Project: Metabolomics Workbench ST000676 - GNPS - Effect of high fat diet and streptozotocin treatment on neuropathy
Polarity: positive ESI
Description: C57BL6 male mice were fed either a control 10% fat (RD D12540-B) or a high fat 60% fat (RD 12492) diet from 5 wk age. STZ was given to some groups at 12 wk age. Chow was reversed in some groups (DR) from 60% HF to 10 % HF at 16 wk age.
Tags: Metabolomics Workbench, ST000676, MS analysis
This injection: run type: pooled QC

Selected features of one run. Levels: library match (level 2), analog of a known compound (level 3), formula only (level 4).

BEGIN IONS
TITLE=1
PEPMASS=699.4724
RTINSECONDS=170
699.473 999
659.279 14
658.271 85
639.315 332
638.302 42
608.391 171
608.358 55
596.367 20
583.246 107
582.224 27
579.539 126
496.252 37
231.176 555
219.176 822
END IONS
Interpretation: No annotation.

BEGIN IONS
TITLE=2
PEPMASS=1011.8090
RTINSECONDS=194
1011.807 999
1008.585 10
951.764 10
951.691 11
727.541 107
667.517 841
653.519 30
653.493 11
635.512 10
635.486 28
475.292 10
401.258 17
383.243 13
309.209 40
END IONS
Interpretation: No annotation.

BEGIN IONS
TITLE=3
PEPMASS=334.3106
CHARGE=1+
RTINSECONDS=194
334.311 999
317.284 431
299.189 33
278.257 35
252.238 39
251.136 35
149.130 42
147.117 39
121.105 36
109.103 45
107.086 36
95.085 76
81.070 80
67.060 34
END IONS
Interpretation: Composition C22H40NO+; not identified further. Estimated probability 0.99.
Peak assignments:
  81.070 = C6H9+
  95.085 = C7H11+
  107.086 = C8H11+
  147.117 = C11H15+ loss of C11H25NO
  317.284 = C22H37O+ loss of NH3
  334.311 = precursor

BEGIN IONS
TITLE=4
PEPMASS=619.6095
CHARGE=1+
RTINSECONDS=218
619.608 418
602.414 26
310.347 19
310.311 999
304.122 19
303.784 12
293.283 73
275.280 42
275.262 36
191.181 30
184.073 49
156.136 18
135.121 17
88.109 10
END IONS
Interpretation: Composition C40H79N2O2+; not identified further. Estimated probability 0.95.
Peak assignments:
  293.283 = C20H37O+
  310.311 = C20H40NO+
  619.608 = precursor

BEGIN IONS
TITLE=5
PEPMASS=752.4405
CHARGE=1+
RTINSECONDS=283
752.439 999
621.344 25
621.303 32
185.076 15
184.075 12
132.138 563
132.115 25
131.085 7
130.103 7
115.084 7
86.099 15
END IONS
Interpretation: Formula only (level 4): C42H54FN9O3, [M+H]+.
Peak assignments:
  132.138 = C7H18NO+
  621.303 = C36H38FN6O3+ loss of C6H17N3
  752.439 = precursor

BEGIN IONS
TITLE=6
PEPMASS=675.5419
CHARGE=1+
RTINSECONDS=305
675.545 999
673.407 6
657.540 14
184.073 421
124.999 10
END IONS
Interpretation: Likely formula C37H75N2O6P ([M+H]+, ion C37H76N2O6P+). Likely class: Sphingolipids. Estimated probability 0.98.
Peak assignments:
  184.073 = C5H15NO4P+
  675.545 = precursor

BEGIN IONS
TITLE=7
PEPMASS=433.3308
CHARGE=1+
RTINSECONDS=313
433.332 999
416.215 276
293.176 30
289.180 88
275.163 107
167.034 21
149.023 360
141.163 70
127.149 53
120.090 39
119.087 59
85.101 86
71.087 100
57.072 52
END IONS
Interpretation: Likely formula C27H44O4 ([M+H]+, ion C27H45O4+). Likely class: Benzene and substituted derivatives. Estimated probability 0.99.
Peak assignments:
  85.101 = C6H13+
  119.087 = C9H11+
  127.149 = C9H19+
  141.163 = C10H21+
  149.023 = C8H5O3+
  167.034 = C8H7O4+
  275.163 = C17H23O3+ loss of C10H22O
  289.180 = C18H25O3+ loss of C9H20O
  293.176 = C17H25O4+ loss of C10H20
  433.332 = precursor
Ranked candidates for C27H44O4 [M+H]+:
  0.14 2-O-decyl 1-O-nonyl benzene-1,2-dicarboxylate, CCCCCCCCCCOC(=O)c1ccccc1C(=O)OCCCCCCCCC
  0.86 none of these

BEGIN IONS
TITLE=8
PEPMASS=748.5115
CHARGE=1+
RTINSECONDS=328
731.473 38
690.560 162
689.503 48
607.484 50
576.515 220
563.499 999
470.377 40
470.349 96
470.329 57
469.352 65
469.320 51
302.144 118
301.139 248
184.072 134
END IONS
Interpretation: The ion is best explained as C39H75NO10P+.
Peak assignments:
  184.072 = C9H12O4+•
  469.352 = C27H49O6+
  470.349 = C26H48NO6+
  576.515 = C33H71NO4P+ loss of C6H4O6
  607.484 = C37H68O4P+ loss of C2H7NO6

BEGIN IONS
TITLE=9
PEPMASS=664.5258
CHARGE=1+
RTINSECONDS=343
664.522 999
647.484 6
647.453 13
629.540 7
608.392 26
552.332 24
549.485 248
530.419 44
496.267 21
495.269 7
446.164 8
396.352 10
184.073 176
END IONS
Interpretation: ether phosphatidylcholine; PC O-28:0; C36H74NO7P; [M+H]+.
Peak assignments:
  184.073 = C5H15NO4P+
  664.522 = precursor

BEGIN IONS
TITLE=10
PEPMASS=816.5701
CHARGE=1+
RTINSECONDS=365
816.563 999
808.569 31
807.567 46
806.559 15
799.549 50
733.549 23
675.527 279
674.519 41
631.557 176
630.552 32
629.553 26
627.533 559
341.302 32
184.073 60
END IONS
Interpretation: Formula only (level 4): ion C44H83NO10P+; adduct uncertain.
Peak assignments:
  184.073 = C5H15NO4P+
  627.533 = C41H71O4+ loss of C3H12NO6P
  629.553 = C41H73O4+ loss of C3H10NO6P
  799.549 = C44H80O10P+ loss of NH3

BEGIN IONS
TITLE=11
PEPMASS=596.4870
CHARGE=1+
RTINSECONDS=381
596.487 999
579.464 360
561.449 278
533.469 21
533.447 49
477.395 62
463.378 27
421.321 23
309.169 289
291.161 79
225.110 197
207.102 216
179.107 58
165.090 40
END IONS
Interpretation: Ion formula probably C35H66NO6+. Estimated probability 0.66.
Peak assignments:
  165.090 = C10H13O2+
  179.107 = C11H15O2+
  207.102 = C12H15O3+
  291.161 = C17H23O4+
  309.169 = C17H25O5+
  463.378 = C29H51O4+ loss of C6H15NO2
  477.395 = C30H53O4+ loss of C5H13NO2
  533.447 = C33H59NO4+•
  561.449 = C35H61O5+ loss of H2O + NH3
  579.464 = C35H63O6+ loss of NH3
  596.487 = precursor

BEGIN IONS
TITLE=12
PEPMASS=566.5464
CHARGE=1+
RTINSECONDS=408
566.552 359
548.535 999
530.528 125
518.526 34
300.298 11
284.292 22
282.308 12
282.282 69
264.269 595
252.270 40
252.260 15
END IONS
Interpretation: C36H71NO3, seen as [M+H]+: Cer 18:1;O2/18:0.
Peak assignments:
  252.270 = C17H34N+
  264.269 = C18H34N+
  530.528 = C36H68NO+ loss of 2 H2O
  566.552 = precursor

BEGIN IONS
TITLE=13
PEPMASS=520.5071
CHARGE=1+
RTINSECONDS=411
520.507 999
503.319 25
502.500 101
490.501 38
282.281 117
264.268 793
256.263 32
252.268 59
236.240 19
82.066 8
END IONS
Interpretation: Composition C34H66NO2+; not identified further. Likely class: Sphingolipids. Estimated probability 1.00.
Peak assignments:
  252.268 = C17H34N+
  256.263 = C16H34NO+
  264.268 = C18H34N+
  282.281 = C18H36NO+
  490.501 = C33H64NO+ loss of CH2O
  502.500 = C34H64NO+ loss of H2O
  520.507 = precursor

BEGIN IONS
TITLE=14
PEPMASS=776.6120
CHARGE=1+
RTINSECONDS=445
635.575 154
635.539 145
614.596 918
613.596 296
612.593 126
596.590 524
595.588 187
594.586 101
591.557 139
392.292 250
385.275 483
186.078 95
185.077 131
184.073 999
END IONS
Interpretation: PC 35:0, C43H86NO8P, [M+H]+; phosphatidylcholine by its class-specific fragments. Only the total of carbons and double bonds is known.
Peak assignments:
  184.073 = C5H15NO4P+
  385.275 = C25H37O3+
  392.292 = C20H43NO4P+
  594.586 = C38H76NO3+ loss of C5H11O5P
  612.593 = C38H78NO4+ loss of C5H9O4P
  613.596 = C42H77O2+ loss of CH10NO6P
  614.596 = C42H78O2+•
  635.539 = C36H76O6P+ loss of C7H11NO2
  635.575 = C37H80O5P+ loss of C6H7NO3

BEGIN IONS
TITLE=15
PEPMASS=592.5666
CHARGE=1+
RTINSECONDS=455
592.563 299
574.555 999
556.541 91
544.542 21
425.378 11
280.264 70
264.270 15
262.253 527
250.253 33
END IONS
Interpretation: Composition C38H74NO3+; not identified further. Estimated probability 1.00.
Peak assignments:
  262.253 = C18H32N+
  280.264 = C18H34NO+
  574.555 = C38H72NO2+ loss of H2O
  592.563 = precursor

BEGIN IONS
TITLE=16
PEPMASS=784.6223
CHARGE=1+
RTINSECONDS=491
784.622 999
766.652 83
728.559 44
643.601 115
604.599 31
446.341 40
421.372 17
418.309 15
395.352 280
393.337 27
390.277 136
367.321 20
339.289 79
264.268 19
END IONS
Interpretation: [M+H]+ of PE O-40:3, C45H86NO7P. Estimated probability 0.98.
Peak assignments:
  264.268 = C18H34N+
  339.289 = C21H39O3+
  367.321 = C23H43O3+
  393.337 = C25H45O3+
  395.352 = C25H47O3+
  446.341 = C24H49NO4P+
  643.601 = C43H79O3+ loss of C2H8NO4P
  728.559 = C41H79NO7P+ loss of C4H8
  784.622 = precursor

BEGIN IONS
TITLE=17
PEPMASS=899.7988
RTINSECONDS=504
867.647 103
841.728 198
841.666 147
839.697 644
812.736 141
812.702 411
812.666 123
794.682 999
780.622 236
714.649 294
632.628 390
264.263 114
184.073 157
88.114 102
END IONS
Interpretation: Unassigned.

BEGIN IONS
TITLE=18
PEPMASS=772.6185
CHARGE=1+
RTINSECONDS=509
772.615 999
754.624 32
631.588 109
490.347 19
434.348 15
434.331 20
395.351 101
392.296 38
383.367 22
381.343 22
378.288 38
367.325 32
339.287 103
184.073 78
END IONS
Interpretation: ether phosphatidylcholine; PC O-36:2; C44H86NO7P; [M+H]+.
Peak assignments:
  184.073 = C5H15NO4P+
  367.325 = C26H41N+•
  383.367 = C28H47+
  392.296 = C27H38NO+
  395.351 = C25H47O3+
  772.615 = precursor

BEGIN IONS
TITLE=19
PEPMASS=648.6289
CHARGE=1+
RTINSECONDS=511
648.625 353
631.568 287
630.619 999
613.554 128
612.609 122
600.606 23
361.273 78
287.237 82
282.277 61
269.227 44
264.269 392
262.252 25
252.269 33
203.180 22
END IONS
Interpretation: Composition C42H82NO3+; not identified further. Likely class: Sphingolipids. Estimated probability 1.00.
Peak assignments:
  264.269 = C18H34N+
  269.227 = C20H29+
  287.237 = C20H31O+
  612.609 = C42H78NO+ loss of 2 H2O
  630.619 = C42H80NO2+ loss of H2O
  648.625 = precursor

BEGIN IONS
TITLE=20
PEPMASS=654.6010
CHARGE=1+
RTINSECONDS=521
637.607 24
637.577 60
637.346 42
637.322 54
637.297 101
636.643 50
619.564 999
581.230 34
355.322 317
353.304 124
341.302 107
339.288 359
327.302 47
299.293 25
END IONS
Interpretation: Fragments are those of a diacylglycerol. Mass fits DG 37:1, C40H76O5, as [M+NH4]+. Only the total of carbons and double bonds is known.
Peak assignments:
  339.288 = C21H39O3+
  353.304 = C22H41O3+
  355.322 = C22H43O3+
  619.564 = C40H75O4+ loss of H2O + NH3
  637.577 = C40H77O5+ loss of NH3

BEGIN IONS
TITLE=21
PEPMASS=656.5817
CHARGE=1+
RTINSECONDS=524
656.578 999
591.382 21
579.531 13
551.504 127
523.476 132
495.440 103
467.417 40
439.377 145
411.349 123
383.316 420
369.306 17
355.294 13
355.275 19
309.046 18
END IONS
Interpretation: Level 4: C39H78NO6+.
Peak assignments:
  383.316 = C23H43O4+
  411.349 = C25H47O4+
  439.377 = C27H51O4+
  495.440 = C31H59O4+ loss of C8H19NO2
  551.504 = C35H67O4+ loss of C4H11NO2
  656.578 = precursor

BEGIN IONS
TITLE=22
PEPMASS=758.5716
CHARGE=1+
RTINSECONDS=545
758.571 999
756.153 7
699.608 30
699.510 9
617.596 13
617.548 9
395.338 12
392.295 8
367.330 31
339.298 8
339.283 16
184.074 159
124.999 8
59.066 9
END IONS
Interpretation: Ion formula probably C42H81NO8P+. Likely class: Glycerophospholipids. Estimated probability 0.80.
Peak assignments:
  124.999 = C2H6O4P+
  184.074 = C5H15NO4P+
  617.548 = C40H73O4+ loss of C2H8NO4P
  758.571 = precursor

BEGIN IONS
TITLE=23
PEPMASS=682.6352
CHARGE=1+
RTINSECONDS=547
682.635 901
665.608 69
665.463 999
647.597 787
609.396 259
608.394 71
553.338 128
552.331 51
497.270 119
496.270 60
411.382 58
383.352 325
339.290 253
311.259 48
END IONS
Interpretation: [M+NH4]+ of DG 18:1_21:0, C42H80O5 (rule-based lipid annotation).
Peak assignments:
  311.259 = C19H35O3+
  339.290 = C21H39O3+
  383.352 = C24H47O3+
  411.382 = C26H51O3+
  647.597 = C42H79O4+ loss of H2O + NH3
  665.608 = C42H81O5+ loss of NH3
  682.635 = precursor

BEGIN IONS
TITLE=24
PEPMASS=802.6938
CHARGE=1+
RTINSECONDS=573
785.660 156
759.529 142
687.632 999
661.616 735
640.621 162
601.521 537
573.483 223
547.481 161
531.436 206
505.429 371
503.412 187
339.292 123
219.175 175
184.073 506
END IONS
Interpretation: The ion is best explained as C50H92NO6+.
Peak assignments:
  184.073 = C9H12O4+•
  219.175 = C15H23O+
  339.292 = C24H37N+•
  503.412 = C32H55O4+
  601.521 = C39H69O4+
  640.621 = C40H82NO4+ loss of C10H10O2
  661.616 = C43H81O4+ loss of C7H11NO2

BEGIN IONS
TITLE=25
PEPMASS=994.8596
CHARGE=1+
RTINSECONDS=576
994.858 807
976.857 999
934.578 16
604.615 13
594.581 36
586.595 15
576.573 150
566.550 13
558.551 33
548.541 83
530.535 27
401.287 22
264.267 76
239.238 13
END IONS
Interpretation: Likely formula C60H115NO9 ([M+H]+, ion C60H116NO9+). Estimated probability 0.91.
Peak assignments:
  548.541 = C36H70NO2+
  576.573 = C38H74NO2+
  976.857 = C60H114NO8+ loss of H2O
  994.858 = precursor
Ranked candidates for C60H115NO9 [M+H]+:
  0.17 CCCCCCCCCCCCCC=CC(O)C(COC1OC(CO)C(O)C(O)C1OC(=O)CCCCCCCCCCCCCCC)NC(=O)CCCCCCCCCCCCCCCCCCC (in silico)
  0.04 CCCCCCCCCCCCCC=CC(O)C(COC1OC(COC(=O)CCCCCCCCCCCCCCC)C(O)C(O)C1O)NC(=O)CCCCCCCCCCCCCCCCCCC (in silico)
  0.79 none of these

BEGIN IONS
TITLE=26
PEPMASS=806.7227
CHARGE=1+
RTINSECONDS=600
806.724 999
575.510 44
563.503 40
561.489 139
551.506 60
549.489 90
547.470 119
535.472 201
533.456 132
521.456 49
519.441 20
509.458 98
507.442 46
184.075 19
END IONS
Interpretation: Composition C50H96NO6+; not identified further. Likely class: Glycerolipids. Estimated probability 1.00.
Peak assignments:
  184.075 = C12H10NO+
  507.442 = C32H59O4+
  509.458 = C32H61O4+
  519.441 = C33H59O4+
  521.456 = C33H61O4+
  533.456 = C34H61O4+
  535.472 = C34H63O4+
  547.470 = C35H63O4+
  549.489 = C35H65O4+
  551.506 = C35H67O4+
  561.489 = C36H65O4+
  563.503 = C36H67O4+
  806.724 = precursor

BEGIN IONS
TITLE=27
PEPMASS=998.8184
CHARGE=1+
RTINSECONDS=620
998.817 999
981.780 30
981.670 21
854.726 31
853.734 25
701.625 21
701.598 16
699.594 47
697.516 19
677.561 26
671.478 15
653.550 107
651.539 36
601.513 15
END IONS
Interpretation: Composition C65H108NO6+; not identified further. Likely class: Glycerolipids. Estimated probability 0.94.
Peak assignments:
  653.550 = C43H73O4+
  677.561 = C41H75NO6+•
  697.516 = C47H69O4+
  699.594 = C45H79O5+
  701.625 = C49H81O2+
  853.734 = C55H97O6+ loss of C10H11N
  854.726 = C54H96NO6+ loss of C11H12
  998.817 = precursor

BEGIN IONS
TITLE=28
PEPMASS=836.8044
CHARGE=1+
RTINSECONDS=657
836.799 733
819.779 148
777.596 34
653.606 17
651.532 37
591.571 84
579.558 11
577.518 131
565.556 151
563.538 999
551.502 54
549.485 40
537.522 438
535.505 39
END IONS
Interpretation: Tentative: TG O-50:1 (C53H102O5, [M+NH4]+).
Peak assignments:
  537.522 = C35H69O3+
  551.502 = C35H67O4+
  563.538 = C37H71O3+
  565.556 = C37H73O3+
  819.779 = C53H103O5+ loss of NH3
  836.799 = precursor

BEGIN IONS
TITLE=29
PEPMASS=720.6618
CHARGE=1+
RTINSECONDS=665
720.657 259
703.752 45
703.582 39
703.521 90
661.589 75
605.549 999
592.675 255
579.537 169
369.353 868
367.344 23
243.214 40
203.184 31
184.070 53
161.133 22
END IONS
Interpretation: Level 3: CE 22:3 | C49H82O2 | [M+NH4]+. Double-bond position and branching are not determined.
Peak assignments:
  369.353 = C27H45+
  579.537 = C40H69NO+•
  661.589 = C46H77O2+ loss of C3H9N
